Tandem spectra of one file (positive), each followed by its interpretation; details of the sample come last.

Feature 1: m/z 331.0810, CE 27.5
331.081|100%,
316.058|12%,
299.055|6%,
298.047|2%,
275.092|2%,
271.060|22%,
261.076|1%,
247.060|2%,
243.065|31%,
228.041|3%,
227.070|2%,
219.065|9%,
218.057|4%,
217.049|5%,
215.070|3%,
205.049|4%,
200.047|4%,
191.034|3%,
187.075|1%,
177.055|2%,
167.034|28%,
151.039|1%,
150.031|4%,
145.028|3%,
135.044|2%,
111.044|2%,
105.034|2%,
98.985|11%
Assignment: The ion is C17H15O7+.
Peak assignments: 105.034 = C7H5O+; 111.044 = C6H7O2+; 135.044 = C8H7O2+; 145.028 = C9H5O2+; 150.031 = C8H6O3+•; 151.039 = C8H7O3+; 167.034 = C8H7O4+; 177.055 = C10H9O3+; 187.075 = C12H11O2+; 191.034 = C10H7O4+; 200.047 = C12H8O3+•; 205.049 = C11H9O4+; 215.070 = C13H11O3+; 217.049 = C12H9O4+; 218.057 = C12H10O4+•; 219.065 = C12H11O4+; 227.070 = C14H11O3+; 228.041 = C13H8O4+•; 243.065 = C14H11O4+ (C3H4O3 lost); 247.060 = C13H11O5+ (C4H4O2 lost); 261.076 = C14H13O5+ (C3H2O2 lost); 271.060 = C15H11O5+ (C2H4O2 lost); 275.092 = C15H15O5+ (C2O2 lost); 299.055 = C16H11O6+ (CH4O lost); 316.058 = C16H12O7+•; 331.081 = precursor

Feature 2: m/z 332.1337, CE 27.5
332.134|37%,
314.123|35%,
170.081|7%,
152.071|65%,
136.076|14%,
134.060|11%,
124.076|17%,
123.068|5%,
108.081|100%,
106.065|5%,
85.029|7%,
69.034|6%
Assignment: The ion is C14H22NO8+. Class: Pyridines and derivatives.
Peak assignments: 69.034 = C4H5O+; 85.029 = C4H5O2+; 106.065 = C7H8N+; 108.081 = C7H10N+; 124.076 = C7H10NO+; 134.060 = C8H8NO+; 136.076 = C8H10NO+; 152.071 = C8H10NO2+; 170.081 = C8H12NO3+; 314.123 = C14H20NO7+ (H2O lost); 332.134 = precursor

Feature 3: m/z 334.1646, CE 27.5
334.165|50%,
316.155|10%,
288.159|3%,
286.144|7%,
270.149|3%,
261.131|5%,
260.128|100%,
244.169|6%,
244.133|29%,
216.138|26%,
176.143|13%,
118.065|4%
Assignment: Ion C18H24NO5+, likely [M+H]+ of C18H23NO5; structure open.
Peak assignments: 118.065 = C8H8N+; 176.143 = C12H18N+; 216.138 = C14H18NO+; 244.133 = C15H18NO2+ (C3H6O3 lost); 244.169 = C16H22NO+ (C2H2O4 lost); 260.128 = C15H18NO3+ (C3H6O2 lost); 286.144 = C17H20NO3+ (CH4O2 lost); 316.155 = C18H22NO4+ (H2O lost); 334.165 = precursor

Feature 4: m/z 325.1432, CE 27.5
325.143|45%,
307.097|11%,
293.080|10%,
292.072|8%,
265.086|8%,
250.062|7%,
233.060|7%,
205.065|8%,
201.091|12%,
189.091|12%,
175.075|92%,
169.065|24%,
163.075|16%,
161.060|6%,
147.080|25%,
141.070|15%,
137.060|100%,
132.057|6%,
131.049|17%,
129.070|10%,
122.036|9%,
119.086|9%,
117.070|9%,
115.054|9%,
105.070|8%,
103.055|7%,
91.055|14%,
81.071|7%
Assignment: The ion is C20H21O4+.
Peak assignments: 81.071 = C6H9+; 91.055 = C7H7+; 103.055 = C8H7+; 105.070 = C8H9+; 115.054 = C9H7+; 117.070 = C9H9+; 119.086 = C9H11+; 129.070 = C10H9+; 131.049 = C9H7O+; 137.060 = C8H9O2+; 141.070 = C11H9+; 147.080 = C10H11O+; 161.060 = C10H9O2+; 163.075 = C10H11O2+; 169.065 = C12H9O+; 175.075 = C11H11O2+; 189.091 = C12H13O2+; 201.091 = C13H13O2+; 205.065 = C15H9O+; 265.086 = C17H13O3+ (C3H8O lost); 325.143 = precursor

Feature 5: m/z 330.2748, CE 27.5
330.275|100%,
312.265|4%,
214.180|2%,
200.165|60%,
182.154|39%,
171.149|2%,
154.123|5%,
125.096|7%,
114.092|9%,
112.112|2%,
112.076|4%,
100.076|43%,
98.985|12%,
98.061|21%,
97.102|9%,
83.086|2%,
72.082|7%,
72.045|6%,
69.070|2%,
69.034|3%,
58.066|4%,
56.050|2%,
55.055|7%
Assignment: Ion C17H36N3O3+, likely [M+H]+ of C17H35N3O3; structure open.
Peak assignments: 55.055 = C4H7+; 58.066 = C3H8N+; 69.034 = C4H5O+; 72.045 = C3H6NO+; 72.082 = C4H10N+; 97.102 = C7H13+; 98.061 = C5H8NO+; 100.076 = C5H10NO+; 112.076 = C6H10NO+; 114.092 = C6H12NO+; 125.096 = C8H13O+; 154.123 = C9H16NO+; 182.154 = C11H20NO+; 200.165 = C11H22NO2+; 312.265 = C17H34N3O2+ (H2O lost); 330.275 = precursor

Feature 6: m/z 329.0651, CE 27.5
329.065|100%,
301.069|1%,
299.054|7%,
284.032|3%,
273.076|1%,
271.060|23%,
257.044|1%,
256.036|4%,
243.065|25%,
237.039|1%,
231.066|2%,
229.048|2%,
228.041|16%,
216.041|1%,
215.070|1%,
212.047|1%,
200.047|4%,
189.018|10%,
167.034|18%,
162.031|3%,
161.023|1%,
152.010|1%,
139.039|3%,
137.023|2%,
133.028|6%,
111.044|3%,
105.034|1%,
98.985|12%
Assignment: Ion C17H13O7+, likely [M+H]+ of C17H12O7; structure open.
Peak assignments: 105.034 = C7H5O+; 111.044 = C6H7O2+; 133.028 = C8H5O2+; 137.023 = C7H5O3+; 139.039 = C7H7O3+; 161.023 = C9H5O3+; 162.031 = C9H6O3+•; 167.034 = C8H7O4+; 200.047 = C12H8O3+•; 215.070 = C13H11O3+; 228.041 = C13H8O4+•; 231.066 = C13H11O4+ (C4H2O3 lost); 237.039 = C11H9O6+ (C6H4O lost); 243.065 = C14H11O4+ (C3H2O3 lost); 256.036 = C14H8O5+•; 271.060 = C15H11O5+ (C2H2O2 lost); 273.076 = C15H13O5+ (C2O2 lost); 284.032 = C15H8O6+•; 299.054 = C16H11O6+ (CH2O lost); 329.065 = precursor

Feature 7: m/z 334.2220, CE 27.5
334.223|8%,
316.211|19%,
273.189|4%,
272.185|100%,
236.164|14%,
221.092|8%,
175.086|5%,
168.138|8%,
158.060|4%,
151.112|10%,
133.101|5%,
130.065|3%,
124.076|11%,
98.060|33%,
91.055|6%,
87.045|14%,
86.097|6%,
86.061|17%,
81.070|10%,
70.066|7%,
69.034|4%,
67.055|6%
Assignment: Ion C16H32NO6+, likely [M+H]+ of C16H31NO6; structure open.
Peak assignments: 67.055 = C5H7+; 70.066 = C4H8N+; 81.070 = C6H9+; 86.061 = C4H8NO+; 86.097 = C5H12N+; 87.045 = C4H7O2+; 91.055 = C7H7+; 98.060 = C5H8NO+; 124.076 = C7H10NO+; 133.101 = C10H13+; 151.112 = C10H15O+; 168.138 = C10H18NO+; 236.164 = C14H22NO2+ (C2H10O4 lost); 272.185 = C14H26NO4+ (C2H6O2 lost); 316.211 = C16H30NO5+ (H2O lost); 334.223 = precursor

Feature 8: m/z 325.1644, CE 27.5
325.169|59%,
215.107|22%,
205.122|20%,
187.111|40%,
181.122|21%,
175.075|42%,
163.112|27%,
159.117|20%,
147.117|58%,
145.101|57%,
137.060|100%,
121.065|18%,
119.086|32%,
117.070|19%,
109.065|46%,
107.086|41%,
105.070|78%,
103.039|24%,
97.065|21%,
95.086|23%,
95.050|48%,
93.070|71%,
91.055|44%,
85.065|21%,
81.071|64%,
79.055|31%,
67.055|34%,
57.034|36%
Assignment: No confident match or formula.

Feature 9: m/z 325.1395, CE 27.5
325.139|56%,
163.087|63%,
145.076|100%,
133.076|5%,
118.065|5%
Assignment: Ion C15H21N2O6+, likely [M+H]+ of C15H20N2O6; structure open. Class: Organooxygen compounds.
Peak assignments: 118.065 = C8H8N+; 133.076 = C8H9N2+; 145.076 = C9H9N2+; 163.087 = C9H11N2O+; 325.139 = precursor
Chance of each structure for C15H20N2O6 [M+H]+: Cc1ccc2nc(COC3OC(CO)C(O)C(O)C3O)[nH]c2c1 (in silico) 0.14; other 0.86

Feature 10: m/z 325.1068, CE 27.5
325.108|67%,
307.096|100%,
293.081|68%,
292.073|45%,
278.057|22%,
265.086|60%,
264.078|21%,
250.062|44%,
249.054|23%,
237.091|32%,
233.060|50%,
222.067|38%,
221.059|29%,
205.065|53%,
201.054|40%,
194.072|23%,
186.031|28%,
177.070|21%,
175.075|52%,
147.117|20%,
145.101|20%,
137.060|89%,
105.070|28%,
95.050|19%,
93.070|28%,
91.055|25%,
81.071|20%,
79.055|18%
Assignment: The ion is C19H17O5+.
Peak assignments: 79.055 = C6H7+; 81.071 = C6H9+; 91.055 = C7H7+; 93.070 = C7H9+; 95.050 = C6H7O+; 105.070 = C8H9+; 137.060 = C8H9O2+; 145.101 = C11H13+; 175.075 = C11H11O2+; 177.070 = C14H9+; 186.031 = C11H6O3+•; 194.072 = C14H10O+•; 201.054 = C12H9O3+; 205.065 = C15H9O+; 221.059 = C15H9O2+; 222.067 = C15H10O2+•; 233.060 = C16H9O2+ (C3H8O3 lost); 237.091 = C16H13O2+ (C3H4O3 lost); 249.054 = C16H9O3+ (C3H8O2 lost); 250.062 = C16H10O3+•; 264.078 = C17H12O3+•; 265.086 = C17H13O3+ (C2H4O2 lost); 278.057 = C17H10O4+•; 292.073 = C18H12O4+•; 293.081 = C18H13O4+ (CH4O lost); 307.096 = C19H15O4+ (H2O lost); 325.108 = precursor

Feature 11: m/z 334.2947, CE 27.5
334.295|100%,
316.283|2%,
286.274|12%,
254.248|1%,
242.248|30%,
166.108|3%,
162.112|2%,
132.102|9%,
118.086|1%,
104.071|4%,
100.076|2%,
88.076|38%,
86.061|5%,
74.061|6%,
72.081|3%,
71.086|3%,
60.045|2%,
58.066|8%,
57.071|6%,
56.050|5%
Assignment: Ion C18H40NO4+, likely [M+H]+ of C18H39NO4; structure open. Class: Organonitrogen compounds.
Peak assignments: 56.050 = C3H6N+; 57.071 = C4H9+; 58.066 = C3H8N+; 60.045 = C2H6NO+; 71.086 = C5H11+; 72.081 = C4H10N+; 74.061 = C3H8NO+; 86.061 = C4H8NO+; 88.076 = C4H10NO+; 100.076 = C5H10NO+; 104.071 = C4H10NO2+; 132.102 = C6H14NO2+; 162.112 = C7H16NO3+; 166.108 = C6H16NO4+; 242.248 = C15H32NO+ (C3H8O3 lost); 286.274 = C17H36NO2+ (CH4O2 lost); 334.295 = precursor
Chance of each structure for C18H39NO4 [M+H]+: CCCCCCCCCCCC[N+]([O-])(CCO)CCOCCO (in silico) 0.12; 3-[2,3-dihydroxypropyl(dodecyl)amino]propane-1,2-diol, CCCCCCCCCCCCN(CC(O)CO)CC(O)CO 0.11; other 0.77

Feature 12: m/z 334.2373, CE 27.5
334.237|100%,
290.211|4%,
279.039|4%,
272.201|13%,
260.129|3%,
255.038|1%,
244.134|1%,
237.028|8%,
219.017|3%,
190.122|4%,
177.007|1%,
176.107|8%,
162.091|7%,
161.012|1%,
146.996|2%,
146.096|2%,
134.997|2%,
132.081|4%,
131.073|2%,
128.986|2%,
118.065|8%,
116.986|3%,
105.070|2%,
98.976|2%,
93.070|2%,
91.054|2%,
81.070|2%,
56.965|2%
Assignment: The ion is C20H32NO3+.
Peak assignments: 81.070 = C6H9+; 91.054 = C7H7+; 93.070 = C7H9+; 105.070 = C8H9+; 118.065 = C8H8N+; 131.073 = C9H9N+•; 132.081 = C9H10N+; 146.096 = C10H12N+; 162.091 = C10H12NO+; 176.107 = C11H14NO+; 190.122 = C12H16NO+; 272.201 = C18H26NO+ (C2H6O2 lost); 290.211 = C18H28NO2+ (C2H4O lost); 334.237 = precursor

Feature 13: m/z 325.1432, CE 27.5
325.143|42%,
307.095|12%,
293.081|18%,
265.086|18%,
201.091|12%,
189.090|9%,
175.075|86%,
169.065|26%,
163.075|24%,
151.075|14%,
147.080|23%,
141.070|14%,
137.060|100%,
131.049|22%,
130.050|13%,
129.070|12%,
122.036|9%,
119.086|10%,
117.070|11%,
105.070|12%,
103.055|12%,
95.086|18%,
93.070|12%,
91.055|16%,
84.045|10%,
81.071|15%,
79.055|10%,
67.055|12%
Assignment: The ion is C20H21O4+.
Peak assignments: 67.055 = C5H7+; 79.055 = C6H7+; 81.071 = C6H9+; 91.055 = C7H7+; 93.070 = C7H9+; 95.086 = C7H11+; 103.055 = C8H7+; 105.070 = C8H9+; 117.070 = C9H9+; 119.086 = C9H11+; 129.070 = C10H9+; 131.049 = C9H7O+; 137.060 = C8H9O2+; 141.070 = C11H9+; 147.080 = C10H11O+; 151.075 = C9H11O2+; 163.075 = C10H11O2+; 169.065 = C12H9O+; 175.075 = C11H11O2+; 189.090 = C12H13O2+; 201.091 = C13H13O2+; 265.086 = C17H13O3+ (C3H8O lost); 325.143 = precursor
Chance of each structure for C20H22O5 [M+H-H2O]+: COc1cc(C=CCOCC=Cc2ccc(O)c(OC)c2)ccc1O 0.10; COc1cc(C2CCc3cc(C=CCO)cc(OC)c3O2)ccc1O 0.05; other 0.85

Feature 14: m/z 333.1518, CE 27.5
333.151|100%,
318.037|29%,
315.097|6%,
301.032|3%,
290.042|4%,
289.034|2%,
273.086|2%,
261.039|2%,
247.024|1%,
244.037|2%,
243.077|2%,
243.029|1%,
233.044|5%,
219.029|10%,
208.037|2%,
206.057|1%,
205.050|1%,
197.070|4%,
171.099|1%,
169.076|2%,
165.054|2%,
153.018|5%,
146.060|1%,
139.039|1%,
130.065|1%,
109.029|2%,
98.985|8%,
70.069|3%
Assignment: No confident match or formula.

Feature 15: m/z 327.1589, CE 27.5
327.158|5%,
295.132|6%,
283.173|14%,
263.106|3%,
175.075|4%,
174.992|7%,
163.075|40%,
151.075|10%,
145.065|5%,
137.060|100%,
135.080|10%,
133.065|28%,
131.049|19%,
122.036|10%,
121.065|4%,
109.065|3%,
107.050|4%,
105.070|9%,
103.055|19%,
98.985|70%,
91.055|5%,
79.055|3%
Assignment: The ion is C20H23O4+.
Peak assignments: 91.055 = C7H7+; 103.055 = C8H7+; 105.070 = C8H9+; 107.050 = C7H7O+; 121.065 = C8H9O+; 131.049 = C9H7O+; 133.065 = C9H9O+; 135.080 = C9H11O+; 137.060 = C8H9O2+; 145.065 = C10H9O+; 151.075 = C9H11O2+; 163.075 = C10H11O2+; 175.075 = C11H11O2+; 295.132 = C19H19O3+ (CH4O lost); 327.158 = precursor
Chance of each structure: Secoisolariciresinol, COc1cc(CC(CO)C(CO)Cc2ccc(O)c(OC)c2)ccc1O as [M+H-2H2O]+ 0.30; CC=Cc1cc(OC)c2c(c1)C(C)C(c1ccc(O)c(OC)c1)O2 as [M+H]+ 0.05; other 0.65

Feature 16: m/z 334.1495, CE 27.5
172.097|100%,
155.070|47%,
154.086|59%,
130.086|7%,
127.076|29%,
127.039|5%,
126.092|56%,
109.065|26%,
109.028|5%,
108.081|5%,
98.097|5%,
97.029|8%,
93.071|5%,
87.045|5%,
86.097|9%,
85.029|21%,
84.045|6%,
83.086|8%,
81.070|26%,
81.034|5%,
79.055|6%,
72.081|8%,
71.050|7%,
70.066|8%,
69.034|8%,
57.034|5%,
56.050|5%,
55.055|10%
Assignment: The ion is C14H24NO8+.
Peak assignments: 55.055 = C4H7+; 56.050 = C3H6N+; 57.034 = C3H5O+; 69.034 = C4H5O+; 70.066 = C4H8N+; 71.050 = C4H7O+; 72.081 = C4H10N+; 79.055 = C6H7+; 81.034 = C5H5O+; 81.070 = C6H9+; 83.086 = C6H11+; 84.045 = C4H6NO+; 85.029 = C4H5O2+; 86.097 = C5H12N+; 87.045 = C4H7O2+; 93.071 = C7H9+; 97.029 = C5H5O2+; 98.097 = C6H12N+; 108.081 = C7H10N+; 109.028 = C6H5O2+; 109.065 = C7H9O+; 126.092 = C7H12NO+; 127.039 = C6H7O3+; 127.076 = C7H11O2+; 130.086 = C6H12NO2+; 154.086 = C8H12NO2+; 155.070 = C8H11O3+; 172.097 = C8H14NO3+

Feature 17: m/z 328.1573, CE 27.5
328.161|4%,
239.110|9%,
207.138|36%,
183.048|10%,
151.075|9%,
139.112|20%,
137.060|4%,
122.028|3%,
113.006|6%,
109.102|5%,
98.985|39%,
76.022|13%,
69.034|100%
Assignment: The ion is C16H26NO4S+. Class: Carboxylic acids and derivatives.
Peak assignments: 69.034 = C4H5O+; 76.022 = C2H6NS+; 109.102 = C8H13+; 113.006 = C5H5OS+; 137.060 = C8H9O2+; 139.112 = C9H15O+; 151.075 = C9H11O2+; 183.048 = C9H11O2S+; 207.138 = C13H19O2+; 239.110 = C13H19O2S+ (C3H7NO2 lost); 328.161 = precursor

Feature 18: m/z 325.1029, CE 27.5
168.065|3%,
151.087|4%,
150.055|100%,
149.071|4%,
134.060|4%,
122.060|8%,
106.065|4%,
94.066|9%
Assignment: The ion is C14H17N2O7+.
Peak assignments: 94.066 = C6H8N+; 122.060 = C7H8NO+; 134.060 = C8H8NO+; 150.055 = C8H8NO2+

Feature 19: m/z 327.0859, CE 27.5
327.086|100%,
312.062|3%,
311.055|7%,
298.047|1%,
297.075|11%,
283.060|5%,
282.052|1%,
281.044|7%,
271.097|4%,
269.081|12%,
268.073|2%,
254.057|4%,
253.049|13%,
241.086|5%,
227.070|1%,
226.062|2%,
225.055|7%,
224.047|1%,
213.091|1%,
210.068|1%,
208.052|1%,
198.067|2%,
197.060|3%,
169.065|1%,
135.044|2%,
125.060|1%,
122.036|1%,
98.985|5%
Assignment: Ion C18H15O6+, likely [M+H]+ of C18H14O6; structure open. Class: Isoflavonoids.
Peak assignments: 125.060 = C7H9O2+; 135.044 = C8H7O2+; 169.065 = C12H9O+; 197.060 = C13H9O2+; 198.067 = C13H10O2+•; 213.091 = C14H13O2+; 225.055 = C14H9O3+; 226.062 = C14H10O3+•; 227.070 = C14H11O3+; 241.086 = C15H13O3+ (C3H2O3 lost); 253.049 = C15H9O4+ (C3H6O2 lost); 254.057 = C15H10O4+•; 268.073 = C16H12O4+•; 269.081 = C16H13O4+ (C2H2O2 lost); 271.097 = C16H15O4+ (C2O2 lost); 281.044 = C16H9O5+ (C2H6O lost); 282.052 = C16H10O5+•; 283.060 = C16H11O5+ (C2H4O lost); 297.075 = C17H13O5+ (CH2O lost); 311.055 = C17H11O6+ (CH4 lost); 312.062 = C17H12O6+•; 327.086 = precursor
Chance of each structure for C18H14O6 [M+H]+: Fujikinetin methyl ether, COc1cc2occ(-c3ccc4c(c3)OCO4)c(=O)c2cc1OC 0.44; Maxima isoflavone D, COc1ccc(-c2coc3c4c(ccc3c2=O)OCO4)cc1OC 0.04; other 0.52

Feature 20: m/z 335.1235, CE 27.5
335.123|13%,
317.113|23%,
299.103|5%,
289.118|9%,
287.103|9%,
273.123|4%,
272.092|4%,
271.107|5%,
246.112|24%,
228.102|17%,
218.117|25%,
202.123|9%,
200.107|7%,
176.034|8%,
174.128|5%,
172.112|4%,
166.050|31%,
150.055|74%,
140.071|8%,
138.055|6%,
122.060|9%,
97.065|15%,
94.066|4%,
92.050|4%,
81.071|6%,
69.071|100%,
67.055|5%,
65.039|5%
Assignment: The ion is C16H19N2O6+.
Peak assignments: 65.039 = C5H5+; 67.055 = C5H7+; 69.071 = C5H9+; 81.071 = C6H9+; 92.050 = C6H6N+; 94.066 = C6H8N+; 97.065 = C6H9O+; 122.060 = C7H8NO+; 138.055 = C7H8NO2+; 140.071 = C7H10NO2+; 150.055 = C8H8NO2+; 166.050 = C8H8NO3+; 172.112 = C12H14N+; 174.128 = C12H16N+; 176.034 = C9H6NO3+; 200.107 = C13H14NO+; 202.123 = C13H16NO+; 218.117 = C13H16NO2+; 228.102 = C14H14NO2+; 246.112 = C14H16NO3+ (C2H3NO3 lost); 271.107 = C15H15N2O3+ (CH2O2 + H2O lost); 272.092 = C15H14NO4+ (CH5NO2 lost); 273.123 = C15H17N2O3+ (CH2O3 lost); 287.103 = C15H15N2O4+ (CH4O2 lost); 289.118 = C15H17N2O4+ (CH2O2 lost); 299.103 = C16H15N2O4+ (2 H2O lost); 317.113 = C16H17N2O5+ (H2O lost); 335.123 = precursor

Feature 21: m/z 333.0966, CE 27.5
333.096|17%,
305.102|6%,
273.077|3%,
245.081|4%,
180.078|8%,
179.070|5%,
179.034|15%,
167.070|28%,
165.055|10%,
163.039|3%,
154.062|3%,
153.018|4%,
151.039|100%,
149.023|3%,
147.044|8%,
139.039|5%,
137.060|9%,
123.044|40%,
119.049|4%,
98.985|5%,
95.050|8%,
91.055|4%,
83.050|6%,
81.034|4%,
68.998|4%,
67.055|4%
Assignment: Ion C17H17O7+, likely [M+H]+ of C17H16O7; structure open. Class: Isoflavonoids.
Peak assignments: 68.998 = C3HO2+; 81.034 = C5H5O+; 83.050 = C5H7O+; 91.055 = C7H7+; 95.050 = C6H7O+; 123.044 = C7H7O2+; 137.060 = C8H9O2+; 139.039 = C7H7O3+; 147.044 = C9H7O2+; 151.039 = C8H7O3+; 153.018 = C7H5O4+; 165.055 = C9H9O3+; 167.070 = C9H11O3+; 179.034 = C9H7O4+; 179.070 = C10H11O3+; 245.081 = C14H13O4+ (C3H4O3 lost); 305.102 = C16H17O6+ (CO lost); 333.096 = precursor

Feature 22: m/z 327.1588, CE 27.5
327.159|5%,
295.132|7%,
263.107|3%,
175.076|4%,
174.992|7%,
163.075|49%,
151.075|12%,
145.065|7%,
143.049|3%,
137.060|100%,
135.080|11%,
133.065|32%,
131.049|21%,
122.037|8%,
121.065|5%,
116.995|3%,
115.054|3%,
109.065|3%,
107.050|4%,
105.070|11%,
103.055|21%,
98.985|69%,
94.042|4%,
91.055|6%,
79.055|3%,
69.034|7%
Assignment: The ion is C20H23O4+.
Peak assignments: 69.034 = C4H5O+; 91.055 = C7H7+; 103.055 = C8H7+; 105.070 = C8H9+; 107.050 = C7H7O+; 121.065 = C8H9O+; 131.049 = C9H7O+; 133.065 = C9H9O+; 135.080 = C9H11O+; 137.060 = C8H9O2+; 145.065 = C10H9O+; 151.075 = C9H11O2+; 163.075 = C10H11O2+; 327.159 = precursor
Chance of each structure: Secoisolariciresinol, COc1cc(CC(CO)C(CO)Cc2ccc(O)c(OC)c2)ccc1O as [M+H-2H2O]+ 0.30; COc1ccc2c(c1)CC(C1COc3ccc(OC)cc3C1)CO2 as [M+H]+ 0.03; other 0.67

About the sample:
Source given for the study: Sesbania cannabina
Acquired on: Q Exactive
Title: Reference metabolome of Sesbania cannabina, several tissues, redundant spectra removed
